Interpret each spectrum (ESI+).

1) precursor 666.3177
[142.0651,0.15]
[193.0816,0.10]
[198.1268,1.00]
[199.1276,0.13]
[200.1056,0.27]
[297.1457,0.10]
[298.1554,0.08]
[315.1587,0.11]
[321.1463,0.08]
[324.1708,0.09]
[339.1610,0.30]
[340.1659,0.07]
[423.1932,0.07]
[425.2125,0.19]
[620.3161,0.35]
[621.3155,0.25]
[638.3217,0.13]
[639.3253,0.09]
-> No confident match or formula. It comes off at 5.7 min.

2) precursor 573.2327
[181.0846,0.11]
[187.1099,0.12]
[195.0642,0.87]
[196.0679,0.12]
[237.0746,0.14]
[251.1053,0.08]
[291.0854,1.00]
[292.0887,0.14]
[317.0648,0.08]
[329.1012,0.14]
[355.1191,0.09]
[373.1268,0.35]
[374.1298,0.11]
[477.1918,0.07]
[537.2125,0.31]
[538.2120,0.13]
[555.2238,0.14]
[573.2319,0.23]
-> Ion formula C30H37O11+; adduct and structure open. Confidence 0.99. It comes off at 4.5 min.
Fragment ions: 181.0846: C10H13O3+; 187.1099: C13H15O+; 195.0642: C10H11O4+; 237.0746: C12H13O5+; 251.1053: C17H15O2+; 291.0854: C15H15O6+; 317.0648: C16H13O7+; 329.1012: C18H17O6+; 355.1191: C13H23O11+; 373.1268: C20H21O7+; 538.2120: C30H34O9+•; 573.2319: C30H37O11+ (precursor)

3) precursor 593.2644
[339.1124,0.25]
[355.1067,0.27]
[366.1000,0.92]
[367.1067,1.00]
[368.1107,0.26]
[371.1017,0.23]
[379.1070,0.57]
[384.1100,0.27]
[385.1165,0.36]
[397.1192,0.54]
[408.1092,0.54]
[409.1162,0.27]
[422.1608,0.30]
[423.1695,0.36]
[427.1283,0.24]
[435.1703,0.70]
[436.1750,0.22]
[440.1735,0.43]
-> Not annotated. It comes off at 5.1 min.

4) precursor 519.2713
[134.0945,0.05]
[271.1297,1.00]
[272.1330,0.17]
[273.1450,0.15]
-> Ion formula C30H40NaO6+; adduct and structure open. Confidence 0.99. It comes off at 4.1 min.

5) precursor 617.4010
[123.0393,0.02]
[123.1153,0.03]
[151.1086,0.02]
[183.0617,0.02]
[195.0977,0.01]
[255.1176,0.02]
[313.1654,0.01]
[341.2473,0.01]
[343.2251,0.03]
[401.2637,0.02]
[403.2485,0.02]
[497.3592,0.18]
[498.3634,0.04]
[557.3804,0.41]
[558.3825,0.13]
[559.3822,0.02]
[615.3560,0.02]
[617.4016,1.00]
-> Likely formula C34H58O8 ([M+Na]+, ion C34H58NaO8+). Likely class: Prenol lipids. Confidence 0.93. It comes off at 6.0 min.
Fragment ions: 123.1153: C9H15+; 151.1086: C8H16NaO+; 183.0617: C7H12NaO4+; 255.1176: C11H20NaO5+; 343.2251: C22H31O3+; 557.3804: C34H53O6+; 617.4016: C34H58NaO8+ (precursor)

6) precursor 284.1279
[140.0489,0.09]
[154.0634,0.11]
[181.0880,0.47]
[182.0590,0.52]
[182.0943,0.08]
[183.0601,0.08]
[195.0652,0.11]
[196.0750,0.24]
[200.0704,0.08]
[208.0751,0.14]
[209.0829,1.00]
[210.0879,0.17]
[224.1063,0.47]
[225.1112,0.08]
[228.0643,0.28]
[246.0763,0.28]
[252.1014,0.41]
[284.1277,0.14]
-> Ion formula C17H18NO3+; adduct and structure open. Confidence 1.00. It comes off at 5.2 min.
Fragment ions: 140.0489: C10H6N+; 154.0634: C11H8N+; 181.0880: C13H11N+•; 182.0590: C12H8NO+; 182.0943: C13H12N+; 195.0652: C13H9NO+•; 196.0750: C13H10NO+; 208.0751: C14H10NO+; 209.0829: C14H11NO+•; 224.1063: C15H14NO+; 228.0643: C13H10NO3+; 252.1014: C16H14NO2+; 284.1277: C17H18NO3+ (precursor)

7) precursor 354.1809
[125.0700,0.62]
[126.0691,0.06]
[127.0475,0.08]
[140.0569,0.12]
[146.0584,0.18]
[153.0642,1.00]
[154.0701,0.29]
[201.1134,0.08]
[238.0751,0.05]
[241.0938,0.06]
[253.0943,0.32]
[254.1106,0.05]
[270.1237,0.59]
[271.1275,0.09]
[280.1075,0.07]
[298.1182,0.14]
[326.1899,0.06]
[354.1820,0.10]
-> Likely formula C20H23N3O3 ([M+H]+, ion C20H24N3O3+). Likely class: Indoles and derivatives. Confidence 0.96. It comes off at 4.5 min.
Fragment ions: 125.0700: C6H9N2O+; 140.0569: C6H8N2O2+•; 146.0584: C9H8NO+; 153.0642: C7H9N2O2+; 241.0938: C14H13N2O2+; 253.0943: C15H13N2O2+; 270.1237: C17H18O3+•; 354.1820: C20H24N3O3+ (precursor)
Chance of each structure for C20H23N3O3 [M+H]+: 0.40 Astepyrazinol B, COc1nc(C)c(=O)[nH]c1CC1C(=O)Nc2c(CC=C(C)C)cccc21; 0.60 not listed

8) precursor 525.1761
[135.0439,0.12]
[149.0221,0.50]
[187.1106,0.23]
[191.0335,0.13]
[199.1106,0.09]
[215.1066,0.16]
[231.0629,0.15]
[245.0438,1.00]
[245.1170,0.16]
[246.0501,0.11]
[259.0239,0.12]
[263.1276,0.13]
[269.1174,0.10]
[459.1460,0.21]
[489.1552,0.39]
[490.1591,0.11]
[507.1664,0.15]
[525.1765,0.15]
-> No confident match or formula. It comes off at 4.4 min.

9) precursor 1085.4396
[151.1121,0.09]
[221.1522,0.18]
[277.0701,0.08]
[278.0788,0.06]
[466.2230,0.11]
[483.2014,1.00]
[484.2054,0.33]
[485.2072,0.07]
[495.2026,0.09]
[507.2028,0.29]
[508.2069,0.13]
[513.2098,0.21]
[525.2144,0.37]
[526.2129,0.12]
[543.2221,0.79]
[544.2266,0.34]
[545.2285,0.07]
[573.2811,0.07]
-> Unknown. It comes off at 4.2 min.

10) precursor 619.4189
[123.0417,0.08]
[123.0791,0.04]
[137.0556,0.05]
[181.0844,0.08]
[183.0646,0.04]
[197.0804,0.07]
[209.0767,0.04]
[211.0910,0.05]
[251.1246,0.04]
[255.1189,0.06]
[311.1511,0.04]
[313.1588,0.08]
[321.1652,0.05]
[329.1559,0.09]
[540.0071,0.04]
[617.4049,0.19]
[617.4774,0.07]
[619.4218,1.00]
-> Not annotated. It comes off at 7.2 min.

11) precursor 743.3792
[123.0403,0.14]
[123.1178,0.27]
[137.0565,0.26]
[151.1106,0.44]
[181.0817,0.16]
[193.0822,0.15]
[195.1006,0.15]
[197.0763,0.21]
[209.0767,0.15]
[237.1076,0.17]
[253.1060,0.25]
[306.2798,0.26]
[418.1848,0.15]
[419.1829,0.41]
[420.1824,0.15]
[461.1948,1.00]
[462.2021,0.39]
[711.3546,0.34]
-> Formula only (level 4): C40H48F2N8O4, [M+H]+. It comes off at 6.4 min.
Fragment ions: 151.1106: C10H15O+; 711.3546: C39H45F2N8O3+

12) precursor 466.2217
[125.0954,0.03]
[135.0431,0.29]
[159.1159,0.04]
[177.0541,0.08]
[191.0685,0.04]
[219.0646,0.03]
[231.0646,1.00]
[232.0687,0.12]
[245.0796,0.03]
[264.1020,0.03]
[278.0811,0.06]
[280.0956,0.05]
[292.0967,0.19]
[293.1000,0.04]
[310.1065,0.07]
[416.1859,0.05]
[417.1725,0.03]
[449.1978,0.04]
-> Ion formula C27H32NO6+; adduct and structure open. Another ion of the same compound would help confirm this. Confidence 0.92. It comes off at 4.8 min.
Fragment ions: 135.0431: C8H7O2+; 177.0541: C10H9O3+; 191.0685: C11H11O3+; 231.0646: C13H11O4+; 280.0956: C17H14NO3+; 310.1065: C18H16NO4+

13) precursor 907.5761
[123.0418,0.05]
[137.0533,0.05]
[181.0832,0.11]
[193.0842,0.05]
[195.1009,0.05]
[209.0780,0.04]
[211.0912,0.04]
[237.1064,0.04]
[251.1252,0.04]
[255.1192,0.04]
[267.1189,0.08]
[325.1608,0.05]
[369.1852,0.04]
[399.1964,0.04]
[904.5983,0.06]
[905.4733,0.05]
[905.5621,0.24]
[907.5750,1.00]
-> Unknown. It comes off at 7.5 min.

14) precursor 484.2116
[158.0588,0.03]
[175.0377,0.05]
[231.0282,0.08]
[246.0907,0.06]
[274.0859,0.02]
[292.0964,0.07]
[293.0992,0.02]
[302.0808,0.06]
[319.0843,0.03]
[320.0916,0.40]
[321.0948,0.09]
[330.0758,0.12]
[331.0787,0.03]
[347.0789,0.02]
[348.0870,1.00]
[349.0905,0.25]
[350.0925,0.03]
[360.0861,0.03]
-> Not annotated. It comes off at 5.6 min.

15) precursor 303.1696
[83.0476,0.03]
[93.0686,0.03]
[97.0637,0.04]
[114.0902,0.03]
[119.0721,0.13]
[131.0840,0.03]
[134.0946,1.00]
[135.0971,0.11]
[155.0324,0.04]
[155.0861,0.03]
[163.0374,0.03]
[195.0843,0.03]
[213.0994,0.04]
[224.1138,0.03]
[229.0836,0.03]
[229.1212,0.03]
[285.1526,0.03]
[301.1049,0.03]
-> Likely formula C17H22N2O3 ([M+H]+, ion C17H23N2O3+). Confidence 0.92. It comes off at 4.5 min.
Fragment ions: 97.0637: C6H9O+; 119.0721: C8H9N+•; 134.0946: C9H12N+; 213.0994: C13H13N2O+

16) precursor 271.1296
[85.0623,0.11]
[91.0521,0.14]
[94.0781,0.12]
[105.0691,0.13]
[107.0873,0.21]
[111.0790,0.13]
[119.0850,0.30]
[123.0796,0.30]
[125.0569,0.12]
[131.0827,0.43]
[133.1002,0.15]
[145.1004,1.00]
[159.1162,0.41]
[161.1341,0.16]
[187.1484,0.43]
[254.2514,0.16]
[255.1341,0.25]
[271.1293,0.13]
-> Ion formula C15H20NaO3+; adduct and structure open. Confidence 0.92. It comes off at 4.1 min.
Fragment ions: 105.0691: C8H9+; 111.0790: C7H11O+; 119.0850: C9H11+; 123.0796: C8H11O+; 125.0569: C5H10NaO2+; 133.1002: C10H13+; 145.1004: C11H13+; 159.1162: C12H15+; 271.1293: C15H20NaO3+ (precursor)

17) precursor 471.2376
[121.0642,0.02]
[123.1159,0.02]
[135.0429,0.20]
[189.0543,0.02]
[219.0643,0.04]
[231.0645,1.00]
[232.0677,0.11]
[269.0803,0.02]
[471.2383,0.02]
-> Ion formula C27H35O7+; adduct and structure open. Likely class: Naphthopyrans. Confidence 1.00. It comes off at 4.2 min.
Fragment ions: 135.0429: C8H7O2+; 219.0643: C12H11O4+; 231.0645: C13H11O4+; 471.2383: C27H35O7+ (precursor)

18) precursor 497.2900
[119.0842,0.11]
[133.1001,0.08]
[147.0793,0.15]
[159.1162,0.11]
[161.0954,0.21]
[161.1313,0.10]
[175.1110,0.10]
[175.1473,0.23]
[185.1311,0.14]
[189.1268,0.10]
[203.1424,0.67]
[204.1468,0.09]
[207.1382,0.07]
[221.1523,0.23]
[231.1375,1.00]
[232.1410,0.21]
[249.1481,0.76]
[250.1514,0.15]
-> Ion formula C30H41O6+; adduct and structure open. Confidence 0.97. It comes off at 5.3 min.
Fragment ions: 119.0842: C9H11+; 133.1001: C10H13+; 147.0793: C10H11O+; 159.1162: C12H15+; 161.0954: C11H13O+; 161.1313: C12H17+; 175.1110: C12H15O+; 175.1473: C13H19+; 185.1311: C14H17+; 189.1268: C13H17O+; 203.1424: C14H19O+; 221.1523: C14H21O2+; 231.1375: C15H19O2+

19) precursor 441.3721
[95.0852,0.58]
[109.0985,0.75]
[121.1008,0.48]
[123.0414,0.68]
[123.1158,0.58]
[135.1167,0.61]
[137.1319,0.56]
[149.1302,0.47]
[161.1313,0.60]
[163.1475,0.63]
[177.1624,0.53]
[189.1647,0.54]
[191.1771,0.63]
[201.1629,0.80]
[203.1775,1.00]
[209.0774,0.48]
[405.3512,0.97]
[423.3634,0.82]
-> Ion formula C30H49O2+; adduct and structure open. Likely class: Prenol lipids. Confidence 1.00. It comes off at 7.8 min.
Fragment ions: 95.0852: C7H11+; 121.1008: C9H13+; 123.1158: C9H15+; 135.1167: C10H15+; 137.1319: C10H17+; 149.1302: C11H17+; 161.1313: C12H17+; 163.1475: C12H19+; 177.1624: C13H21+; 191.1771: C14H23+; 201.1629: C15H21+; 203.1775: C15H23+

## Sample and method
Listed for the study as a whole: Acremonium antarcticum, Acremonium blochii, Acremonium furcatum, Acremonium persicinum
Mass spectrometer: impact HD
Preparation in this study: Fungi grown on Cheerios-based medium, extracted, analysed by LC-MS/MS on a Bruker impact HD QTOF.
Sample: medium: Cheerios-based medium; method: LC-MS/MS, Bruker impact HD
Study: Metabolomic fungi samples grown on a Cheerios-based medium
